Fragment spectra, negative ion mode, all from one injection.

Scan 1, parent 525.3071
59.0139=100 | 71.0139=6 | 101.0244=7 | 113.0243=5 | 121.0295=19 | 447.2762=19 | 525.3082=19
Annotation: Ion formula C28H45O9-; adduct and structure open. Energy setting: 27.5.
Assigned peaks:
59.0139 C2H3O2-
71.0139 C3H3O2-
101.0244 C4H5O3-
113.0243 C5H5O3-
121.0295 C7H5O2-
447.2762 C26H39O6-
525.3082 precursor

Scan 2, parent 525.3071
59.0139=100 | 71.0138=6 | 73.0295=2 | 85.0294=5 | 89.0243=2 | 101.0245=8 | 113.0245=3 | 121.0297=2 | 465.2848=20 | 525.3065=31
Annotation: Ion formula C28H45O9-; adduct and structure open. Energy setting: 27.5.
Assigned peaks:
59.0139 C2H3O2-
71.0138 C3H3O2-
85.0294 C4H5O2-
101.0245 C4H5O3-
465.2848 C26H41O7-
525.3065 precursor

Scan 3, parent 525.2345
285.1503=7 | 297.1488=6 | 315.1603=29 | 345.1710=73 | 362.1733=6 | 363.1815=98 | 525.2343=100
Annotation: Ion formula C26H37O11-; adduct and structure open. Energy setting: 27.5.
Assigned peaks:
285.1503 C18H21O3-
315.1603 C19H23O4-
345.1710 C20H25O5-
363.1815 C20H27O6-
525.2343 precursor

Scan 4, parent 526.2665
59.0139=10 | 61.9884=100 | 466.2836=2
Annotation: Formula only (level 4): ion C25H38F2N5O3S-; adduct uncertain. Energy setting: 27.5.
Assigned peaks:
59.0139 C2H3O2-

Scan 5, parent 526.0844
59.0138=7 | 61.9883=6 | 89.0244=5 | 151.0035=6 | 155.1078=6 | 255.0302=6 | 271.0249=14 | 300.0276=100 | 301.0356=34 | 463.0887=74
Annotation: Level 4: C21H21NO15 | [M-H]-. Energy setting: 27.5.
Assigned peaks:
59.0138 C2H3O2-
89.0244 C3H5O3-
300.0276 C15H8O7-•
301.0356 C15H9O7-

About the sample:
Source given for the study: Taxus wallichiana var. chinensis
Instrument: Q Exactive
Title: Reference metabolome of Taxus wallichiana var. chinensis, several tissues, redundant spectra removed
